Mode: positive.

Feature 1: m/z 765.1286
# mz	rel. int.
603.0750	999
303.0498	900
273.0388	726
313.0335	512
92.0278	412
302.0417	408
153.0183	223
C36H29O19+; most likely C36H28O19 as [M+H]+. No structure assigned. Class: Flavonoids. Estimated probability 0.95.
Ranked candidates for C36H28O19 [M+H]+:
O=C1c2c(O)cc(O)cc2OC2(c3ccc(OC4OC(CO)C(O)C(O)C4O)c(O)c3)Oc3ccc(-c4oc5cc(O)cc(O)c5c(=O)c4O)cc3OC12O (0.06)
O=C1c2c(O)cc(O)cc2OC2(c3ccc(O)c(O)c3)OC12c1c(O)cc(O)c2c(=O)c(O)c(-c3ccc(OC4OC(CO)C(O)C(O)C4O)c(O)c3)oc12 (0.05)
O=C1c2c(O)cc(O)cc2OC2(c3ccc(O)c(O)c3)Oc3ccc(-c4oc5cc(O)cc(O)c5c(=O)c4OC4OC(CO)C(O)C(O)C4O)cc3OC12O (in silico) (0.03)
not listed (0.86)
Annotated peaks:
603.0750: C30H19O14+
313.0335: C16H9O7+
303.0498: C15H11O7+
302.0417: C15H10O7+•
273.0388: C14H9O6+
153.0183: C7H5O4+

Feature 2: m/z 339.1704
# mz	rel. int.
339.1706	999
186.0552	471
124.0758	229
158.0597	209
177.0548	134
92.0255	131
C20H23N2O3+; most likely C20H22N2O3 as [M+H]+. No structure assigned. Estimated probability 0.85.
Annotated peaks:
339.1706: precursor
186.0552: C11H8NO2+
177.0548: C10H9O3+
158.0597: C10H8NO+
124.0758: C7H10NO+
92.0255: C6H4O+•

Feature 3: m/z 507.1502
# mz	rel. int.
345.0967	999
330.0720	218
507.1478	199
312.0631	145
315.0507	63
C24H27O12+; most likely C24H26O12 as [M+H]+. No structure assigned. Estimated probability 0.99.
Annotated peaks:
507.1478: precursor
345.0967: C18H17O7+
315.0507: C16H11O7+
312.0631: C17H12O6+•

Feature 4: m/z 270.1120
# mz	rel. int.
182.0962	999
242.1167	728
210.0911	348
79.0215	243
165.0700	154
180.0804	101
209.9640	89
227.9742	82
C16H16NO3+; most likely C16H15NO3 as [M+H]+. No structure assigned. Estimated probability 0.97.
Annotated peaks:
242.1167: C15H16NO2+
210.0911: C14H12NO+
182.0962: C13H12N+
180.0804: C13H10N+
165.0700: C13H9+

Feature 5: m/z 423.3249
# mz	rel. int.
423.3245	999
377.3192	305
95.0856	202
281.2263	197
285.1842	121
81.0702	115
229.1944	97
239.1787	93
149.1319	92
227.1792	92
Composition C29H43O2+; not identified further. Estimated probability 0.98.
Annotated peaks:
423.3245: precursor
377.3192: C28H41+
285.1842: C19H25O2+
281.2263: C21H29+
239.1787: C18H23+
229.1944: C17H25+
227.1792: C17H23+
149.1319: C11H17+
95.0856: C7H11+
81.0702: C6H9+

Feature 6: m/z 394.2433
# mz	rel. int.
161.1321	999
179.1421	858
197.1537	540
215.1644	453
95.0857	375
C18H36NO8+; most likely C18H32O8 as [M+NH4]+. No structure assigned. Estimated probability 0.99.
Annotated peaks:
215.1644: C12H23O3+
197.1537: C12H21O2+
179.1421: C12H19O+
161.1321: C12H17+
95.0857: C7H11+

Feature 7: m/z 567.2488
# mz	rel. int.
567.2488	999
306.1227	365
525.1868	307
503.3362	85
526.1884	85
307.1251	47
Unknown.

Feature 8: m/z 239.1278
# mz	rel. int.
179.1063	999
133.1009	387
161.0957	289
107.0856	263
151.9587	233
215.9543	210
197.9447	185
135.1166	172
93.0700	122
C13H19O4+; most likely C13H18O4 as [M+H]+. No structure assigned. Estimated probability 0.94.
Ranked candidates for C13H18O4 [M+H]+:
CC(=O)OC1CC(C)(C)C2=CC(=O)OC2(C)C1 (in silico) (0.17)
CC(=O)OC1CCC2(C)OC(=O)C=C2C1(C)C (0.08)
not listed (0.75)
Annotated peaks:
179.1063: C11H15O2+
161.0957: C11H13O+
135.1166: C10H15+
133.1009: C10H13+
107.0856: C8H11+
93.0700: C7H9+
